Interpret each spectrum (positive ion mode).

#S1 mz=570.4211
    57.071: 78.3 (C4H9+)
    59.050: 63.6 (C3H7O+)
    71.086: 95.5 (C5H11+)
    85.101: 100.0 (C6H13+)
    87.044: 55.4 (C4H7O2+)
    89.060: 59.7 (C4H9O2+)
    101.060: 20.9 (C5H9O2+)
    103.039: 64.9 (C4H7O3+)
    103.075: 19.0 (C5H11O2+)
    133.086: 32.2
    141.164: 19.1 (C10H21+)
    147.065: 13.8 (C6H11O4+)
    191.091: 18.7 (C8H15O5+)
    279.143: 12.3 (C12H23O7+)
    355.197: 26.0 (C15H31O9+)
    413.238: 13.9 (C18H37O10+)
    553.395: 27.4 (C28H57O10+ (NH3 lost))
    570.421: 40.8 (C28H60NO10+ precursor)
Likely formula C28H56O10 ([M+NH4]+, ion C28H60NO10+). (p = 0.93). RT = 846 s Collision energy 30.

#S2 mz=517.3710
    59.050: 1.3 (C3H7O+)
    67.888: 1.3
    87.044: 0.6 (C4H7O2+)
    89.060: 0.8 (C4H9O2+)
    517.371: 100.0 (C26H54NaO8+ precursor)
Likely formula C26H54O8 ([M+Na]+, ion C26H54NaO8+). Another ion of the same compound would help confirm this. (p = 0.92). RT = 848 s Collision energy 30.

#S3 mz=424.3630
    57.071: 68.2 (C4H9+)
    59.050: 34.6 (C3H7O+)
    71.086: 88.4 (C5H11+)
    73.029: 12.5 (C3H5O2+)
    85.101: 98.2 (C6H13+)
    89.060: 100.0
    99.117: 16.8 (C7H15+)
    117.055: 21.4 (C5H9O3+)
    133.086: 72.1
    141.164: 30.2 (C10H21+)
    191.128: 16.5 (C9H19O4+)
    209.139: 11.8
    239.149: 20.5 (C10H23O6+)
    267.146: 13.1
    267.180: 16.9 (C12H27O6+)
    273.243: 26.0
    407.338: 81.3 (C22H47O6+ (NH3 lost))
    408.340: 11.1
Likely formula C22H46O6 ([M+NH4]+, ion C22H50NO6+). (p = 0.94). RT = 849 s Collision energy 30.

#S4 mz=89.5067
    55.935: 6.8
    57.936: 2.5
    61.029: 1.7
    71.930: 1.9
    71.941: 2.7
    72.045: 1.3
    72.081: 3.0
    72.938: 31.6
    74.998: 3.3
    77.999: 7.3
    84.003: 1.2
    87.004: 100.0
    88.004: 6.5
Unassigned. RT = 855 s Collision energy 30.

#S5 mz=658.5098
    57.034: 10.7 (C3H5O+)
    57.071: 66.5 (C4H9+)
    59.050: 87.0 (C3H7O+)
    71.086: 81.2 (C5H11+)
    85.101: 83.2 (C6H13+)
    87.044: 27.1 (C4H7O2+)
    89.060: 100.0 (C4H9O2+)
    99.117: 8.8 (C7H15+)
    103.075: 16.6 (C5H11O2+)
    117.091: 25.2 (C6H13O2+)
    133.086: 63.5
    141.164: 17.0 (C10H21+)
    177.112: 24.0 (C8H17O4+)
    327.202: 14.6 (C14H31O8+)
    367.233: 10.5
    443.286: 9.0 (C20H43O10+)
    641.483: 17.3 (C33H69O11+ (NH3 lost))
    658.511: 81.1 (C33H72NO11+ precursor)
Likely formula C33H68O11 ([M+NH4]+, ion C33H72NO11+). (p = 0.93). RT = 864 s Collision energy 30.
Structure candidates for C33H68O11 [M+NH4]+, most likely first: 49% CCCCCCCCCCOCC(C)OCC(C)OCC(C)OCCOCCOCCOCCOCCOCCOCCO; 51% none of these

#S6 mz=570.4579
    57.071: 71.5 (C4H9+)
    59.050: 61.4 (C3H7O+)
    71.086: 91.3 (C5H11+)
    73.065: 10.2 (C4H9O+)
    85.101: 100.0 (C6H13+)
    87.044: 19.7 (C4H7O2+)
    89.060: 96.9 (C4H9O2+)
    99.117: 13.8 (C7H15+)
    103.075: 12.3 (C5H11O2+)
    117.091: 23.3 (C6H13O2+)
    133.086: 55.1
    141.164: 22.6 (C10H21+)
    175.133: 8.7 (C9H19O3+)
    177.113: 10.3 (C8H17O4+)
    221.139: 13.5 (C10H21O5+)
    273.243: 14.0 (C16H33O3+)
    553.432: 27.4 (C29H61O9+ (NH3 lost))
    570.463: 31.1 (C29H64NO9+ precursor)
Likely formula C29H60O9 ([M+NH4]+, ion C29H64NO9+). (p = 0.96). RT = 865 s Collision energy 30.
Structure candidates for C29H60O9 [M+NH4]+, most likely first: 21% CCCCCCCCCCOCC(C)OCC(C)OCC(C)OCCOCCOCCOCCOCCO (in silico); 79% none of these

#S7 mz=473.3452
    59.050: 2.0 (C3H7O+)
    68.090: 2.0
    175.133: 0.6 (C9H19O3+)
    473.345: 100.0 (C24H50NaO7+ precursor)
Likely formula C24H50O7 ([M+Na]+, ion C24H50NaO7+). Another ion of the same compound would help confirm this. (p = 0.90). RT = 865 s Collision energy 30.

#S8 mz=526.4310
    57.071: 67.1 (C4H9+)
    59.050: 63.4 (C3H7O+)
    71.086: 87.9 (C5H11+)
    85.101: 88.7 (C6H13+)
    87.044: 13.0 (C4H7O2+)
    89.060: 100.0
    99.117: 12.7 (C7H15+)
    103.075: 11.5 (C5H11O2+)
    117.055: 8.9 (C5H9O3+)
    117.091: 12.2 (C6H13O2+)
    131.107: 9.7 (C7H15O2+)
    133.086: 26.1
    141.164: 22.8 (C10H21+)
    177.112: 22.5
    235.154: 13.6 (C11H23O5+)
    451.365: 9.5 (C24H51O7+ (C3H9NO lost))
    509.405: 41.6 (C27H57O8+ (NH3 lost))
    526.428: 18.9 (C27H60NO8+ precursor)
Likely formula C27H56O8 ([M+NH4]+, ion C27H60NO8+). (p = 0.93). RT = 867 s Collision energy 30.
Structure candidates for C27H56O8 [M+NH4]+, most likely first: 18% CCCCCCCCCCOCC(C)OCC(C)OCC(C)OCCOCCOCCOCCO (in silico); 82% none of these

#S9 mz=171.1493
    55.055: 5.8 (C4H7+)
    72.045: 72.4 (C3H6NO+ (C6H13N lost))
    83.086: 19.7 (C6H11+ (C3H8N2O lost))
    89.071: 96.6 (C3H9N2O+ (C6H10 lost))
    171.149: 100.0 (C9H19N2O+ precursor)
Likely formula C9H18N2O ([M+H]+, ion C9H19N2O+). (p = 0.91). RT = 867 s Collision energy 30.
Structure candidates for C9H18N2O [M+H]+, most likely first: 28% 3-Cyclohexyl-1,1-dimethylurea, CN(C)C(=O)NC1CCCCC1; 72% none of these

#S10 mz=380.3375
    57.071: 76.6 (C4H9+)
    59.050: 38.9 (C3H7O+)
    69.071: 10.9 (C5H9+)
    71.086: 100.0 (C5H11+)
    72.081: 49.7
    85.101: 87.6 (C6H13+)
    89.060: 72.4
    99.117: 17.2 (C7H15+)
    103.076: 9.1 (C5H11O2+)
    107.071: 11.3 (C4H11O3+)
    118.086: 35.7
    133.086: 11.3
    141.164: 18.8 (C10H21+)
    147.102: 19.8 (C7H15O3+)
    165.113: 9.6 (C7H17O4+)
    195.123: 29.0 (C8H19O5+)
    223.153: 29.4 (C10H23O5+)
    363.311: 89.7 (C20H43O5+ (NH3 lost))
Composition C20H46NO5+; not identified further. (p = 0.98). RT = 869 s Collision energy 30.

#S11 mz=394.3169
    57.071: 67.8 (C4H9+)
    59.050: 16.1 (C3H7O+)
    67.962: 11.1
    71.086: 98.2 (C5H11+)
    73.029: 78.0 (C3H5O2+)
    85.101: 100.0 (C6H13+)
    87.044: 8.5 (C4H7O2+)
    89.060: 27.2 (C4H9O2+)
    99.117: 15.6 (C7H15+)
    133.086: 9.1
    141.164: 30.3 (C10H21+)
    151.097: 23.4 (C6H15O4+)
    179.091: 12.5 (C7H15O5+)
    209.139: 27.1 (C9H21O5+)
    237.134: 37.7 (C10H21O6+)
    349.297: 11.5
    377.291: 12.7 (C20H41O6+ (NH3 lost))
    394.316: 11.4 (C20H44NO6+ precursor)
Likely formula C20H40O6 ([M+NH4]+, ion C20H44NO6+). (p = 0.98). RT = 871 s Collision energy 30.

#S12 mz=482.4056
    57.034: 10.4 (C3H5O+)
    57.071: 27.8 (C4H9+)
    59.050: 100.0 (C3H7O+)
    71.086: 36.8 (C5H11+)
    85.101: 38.4 (C6H13+)
    87.044: 12.1 (C4H7O2+)
    89.060: 24.2
    99.117: 6.6 (C7H15+)
    103.075: 9.1 (C5H11O2+)
    108.086: 5.5
    115.076: 6.5 (C6H11O2+)
    117.091: 30.9 (C6H13O2+)
    133.086: 18.8
    141.164: 10.2 (C10H21+)
    175.133: 17.1 (C9H19O3+)
    191.128: 8.3 (C9H19O4+)
    233.175: 7.6 (C12H25O4+)
    465.380: 24.0 (C25H53O7+ (NH3 lost))
Likely formula C25H52O7 ([M+NH4]+, ion C25H56NO7+). Likely class: Organooxygen compounds. (p = 0.96). RT = 871 s Collision energy 30.
Structure candidates for C25H52O7 [M+NH4]+, most likely first: 21% CCCCCCCCCCOCC(C)OCC(C)OCC(C)OCCOCCOCCO (in silico); 3% CCCCCCCCCCCCCOCCOCCOCCOCCOCCOCCO; 76% none of these

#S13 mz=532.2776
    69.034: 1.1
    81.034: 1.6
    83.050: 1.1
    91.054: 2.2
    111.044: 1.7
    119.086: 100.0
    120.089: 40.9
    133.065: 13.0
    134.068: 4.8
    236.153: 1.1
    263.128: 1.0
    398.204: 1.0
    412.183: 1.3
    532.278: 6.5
Not annotated. RT = 876 s Collision energy 30.

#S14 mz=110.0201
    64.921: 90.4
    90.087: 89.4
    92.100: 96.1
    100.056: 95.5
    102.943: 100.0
No annotation. RT = 877 s Collision energy 30.

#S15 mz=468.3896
    57.034: 13.1 (C3H5O+)
    57.071: 52.1 (C4H9+)
    59.050: 100.0 (C3H7O+)
    71.086: 66.8 (C5H11+)
    85.102: 65.3 (C6H13+)
    87.044: 27.1 (C4H7O2+)
    89.060: 66.2
    99.117: 10.9 (C7H15+)
    115.075: 14.9 (C6H11O2+)
    117.091: 25.7 (C6H13O2+)
    133.086: 23.5
    141.164: 12.6 (C10H21+)
    175.134: 12.2 (C9H19O3+)
    177.112: 21.1
    253.164: 10.6 (C11H25O6+)
    283.176: 11.1 (C12H27O7+)
    311.207: 10.1 (C14H31O7+)
    451.364: 35.3 (C24H51O7+ (NH3 lost))
Likely formula C24H50O7 ([M+NH4]+, ion C24H54NO7+). Likely class: Organooxygen compounds. (p = 0.97). RT = 878 s Collision energy 30.
Structure candidates for C24H50O7 [M+NH4]+, most likely first: 17% CCCCCCCCCCOCC(C)OCC(C)OCCOCCOCCOCCO (in silico); 83% none of these

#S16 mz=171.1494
    55.055: 5.4 (C4H7+)
    70.008: 5.6
    72.045: 60.9 (C3H6NO+ (C6H13N lost))
    83.086: 14.4 (C6H11+ (C3H8N2O lost))
    89.071: 75.3 (C3H9N2O+ (C6H10 lost))
    150.051: 3.3
    171.149: 100.0 (C9H19N2O+ precursor)
Likely formula C9H18N2O ([M+H]+, ion C9H19N2O+). (p = 0.90). RT = 883 s Collision energy 30.
Structure candidates for C9H18N2O [M+H]+, most likely first: 28% 3-Cyclohexyl-1,1-dimethylurea, CN(C)C(=O)NC1CCCCC1; 72% none of these

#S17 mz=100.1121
    55.055: 56.7 (C4H7+ (C2H7N lost))
    56.050: 6.4 (C3H6N+ (C3H8 lost))
    67.887: 19.3
    67.891: 13.2
    72.081: 6.4 (C4H10N+ (C2H4 lost))
    83.086: 100.0 (C6H11+ (NH3 lost))
    100.112: 29.5 (C6H14N+ precursor)
Composition C6H14N+; not identified further. (p = 1.00). RT = 883 s Collision energy 30.

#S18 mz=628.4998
    57.034: 10.9 (C3H5O+)
    57.071: 66.1 (C4H9+)
    59.050: 100.0 (C3H7O+)
    71.086: 80.7 (C5H11+)
    85.102: 87.8 (C6H13+)
    87.044: 24.9 (C4H7O2+)
    89.060: 66.9 (C4H9O2+)
    99.117: 10.0 (C7H15+)
    101.060: 12.4 (C5H9O2+)
    103.075: 13.8 (C5H11O2+)
    110.036: 8.7
    117.091: 24.8 (C6H13O2+)
    133.086: 42.2
    141.164: 17.7 (C10H21+)
    175.133: 13.5 (C9H19O3+)
    177.113: 11.5
    611.473: 16.8 (C32H67O10+ (NH3 lost))
    628.502: 42.8 (C32H70NO10+ precursor)
Likely formula C32H66O10 ([M+NH4]+, ion C32H70NO10+). Likely class: Organooxygen compounds. (p = 0.94). RT = 887 s Collision energy 30.
Structure candidates for C32H66O10 [M+NH4]+, most likely first: 17% CCCCCCCCCCOCC(C)OCC(C)OCC(C)OCC(C)OCCOCCOCCOCCOCCO (in silico); 83% none of these

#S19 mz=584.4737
    57.034: 6.4 (C3H5O+)
    57.071: 69.9 (C4H9+)
    59.050: 65.8 (C3H7O+)
    71.086: 100.0 (C5H11+)
    83.086: 7.7 (C6H11+)
    85.101: 97.2 (C6H13+)
    87.044: 19.8 (C4H7O2+)
    89.060: 70.5 (C4H9O2+)
    99.117: 11.2 (C7H15+)
    103.076: 13.2 (C5H11O2+)
    117.091: 14.9 (C6H13O2+)
    131.107: 9.7 (C7H15O2+)
    133.086: 21.6
    141.164: 16.9 (C10H21+)
    177.113: 16.2 (C8H17O4+)
    235.154: 14.2 (C11H23O5+)
    567.447: 23.4 (C30H63O9+ (NH3 lost))
    584.472: 24.2 (C30H66NO9+ precursor)
Likely formula C30H62O9 ([M+NH4]+, ion C30H66NO9+). (p = 0.95). RT = 890 s Collision energy 30.
Structure candidates for C30H62O9 [M+NH4]+, most likely first: 22% CCCCCCCCCCOCC(C)OCC(C)OCC(C)OCC(C)OCCOCCOCCOCCO (in silico); 78% none of these

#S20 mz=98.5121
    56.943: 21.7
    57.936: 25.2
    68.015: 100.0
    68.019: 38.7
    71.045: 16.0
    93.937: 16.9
No confident match or formula. RT = 890 s Collision energy 30.

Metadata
MS platform: Thermo Scientific Q Exactive Plus
